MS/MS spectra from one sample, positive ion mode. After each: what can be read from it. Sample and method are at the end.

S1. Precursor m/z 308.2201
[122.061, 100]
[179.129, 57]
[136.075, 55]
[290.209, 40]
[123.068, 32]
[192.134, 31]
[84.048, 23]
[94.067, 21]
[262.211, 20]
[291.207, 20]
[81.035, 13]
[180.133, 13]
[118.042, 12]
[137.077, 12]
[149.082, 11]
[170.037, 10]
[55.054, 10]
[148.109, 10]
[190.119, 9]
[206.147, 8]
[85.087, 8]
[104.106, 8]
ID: C18H30NO3+; most likely C18H29NO3 as [M+H]+. No structure assigned. Likely class: Pyridines and derivatives. Retention time: 96 s.
Annotated peaks: m/z 55.054 C4H7+; m/z 81.035 C5H5O+; m/z 104.106 C5H14NO+; m/z 122.061 C7H8NO+; m/z 136.075 C8H10NO+; m/z 290.209 C18H28NO2+

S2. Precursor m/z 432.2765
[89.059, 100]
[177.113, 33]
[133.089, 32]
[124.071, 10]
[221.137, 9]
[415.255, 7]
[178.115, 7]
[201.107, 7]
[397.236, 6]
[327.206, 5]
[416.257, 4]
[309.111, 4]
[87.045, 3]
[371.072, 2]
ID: The ion is C18H42NO10+. Likely class: Organooxygen compounds. Retention time: 63 s.
Annotated peaks: m/z 89.059 C4H9O2+; m/z 177.113 C8H17O4+; m/z 221.137 C10H21O5+; m/z 415.255 C18H39O10+

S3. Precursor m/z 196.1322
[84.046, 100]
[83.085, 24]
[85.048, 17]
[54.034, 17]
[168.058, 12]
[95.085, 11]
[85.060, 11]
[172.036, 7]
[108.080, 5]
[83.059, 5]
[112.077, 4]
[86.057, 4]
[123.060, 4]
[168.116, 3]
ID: The ion is C11H18NO2+. Retention time: 83 s.
Annotated peaks: m/z 54.034 C3H4N+; m/z 83.085 C6H11+; m/z 84.046 C4H6NO+; m/z 95.085 C7H11+; m/z 108.080 C7H10N+

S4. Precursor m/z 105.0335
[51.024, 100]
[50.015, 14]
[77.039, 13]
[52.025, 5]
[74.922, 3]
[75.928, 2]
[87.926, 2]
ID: Best ion formula, uncertain: C7H5O+. Retention time: 92 s.
Possible structures for C7H4O [M+H]+ (probability): 0.15 bicyclo[4.1.0]hepta-1,3,5-trien-7-one, O=c1c2ccccc12; 0.06 C#CC=CC#CC=O (in silico); 0.03 bicyclo[2.2.0]hexa-1(4),2,5-triene-2-carbaldehyde, O=Cc1cc2ccc1=2; 0.76 none of these
Annotated peaks: m/z 51.024 C4H3+; m/z 77.039 C6H5+

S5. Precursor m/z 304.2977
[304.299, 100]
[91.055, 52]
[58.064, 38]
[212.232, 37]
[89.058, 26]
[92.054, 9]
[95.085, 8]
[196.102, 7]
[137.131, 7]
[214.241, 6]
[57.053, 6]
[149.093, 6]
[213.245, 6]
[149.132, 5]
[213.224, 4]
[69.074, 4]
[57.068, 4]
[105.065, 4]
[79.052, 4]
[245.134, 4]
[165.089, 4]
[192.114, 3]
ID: The ion is C21H38N+. Likely class: Benzene and substituted derivatives. Retention time: 156 s.
Annotated peaks: m/z 58.064 C3H8N+; m/z 91.055 C7H7+; m/z 95.085 C7H11+; m/z 137.131 C10H17+; m/z 149.132 C11H17+; m/z 304.299 C21H38N+ (precursor)

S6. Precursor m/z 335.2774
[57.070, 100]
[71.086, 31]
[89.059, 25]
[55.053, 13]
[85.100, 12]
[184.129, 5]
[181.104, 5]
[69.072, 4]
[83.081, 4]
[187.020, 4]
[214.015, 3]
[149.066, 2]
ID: C18H39O5+; most likely C18H38O5 as [M+H]+. No structure assigned. Likely class: Organooxygen compounds. Retention time: 144 s.
Possible structures for C18H38O5 [M+H]+ (probability): 0.46 2-[2-[2-(2-decoxyethoxy)ethoxy]ethoxy]ethanol, CCCCCCCCCCOCCOCCOCCOCCO; 0.06 2-[2-[2-[2-(3-methylnonoxy)ethoxy]ethoxy]ethoxy]ethanol, CCCCCCC(C)CCOCCOCCOCCOCCO; 0.48 none of these
Annotated peaks: m/z 55.053 C4H7+; m/z 57.070 C4H9+; m/z 71.086 C5H11+; m/z 85.100 C6H13+

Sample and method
Sample origin: Antarctic bacteria
Mass spectrometer: Agilent QTOF
Study: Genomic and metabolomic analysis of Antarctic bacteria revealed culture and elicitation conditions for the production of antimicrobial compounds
Tags: Metabolome, Antarctic, Bacteria
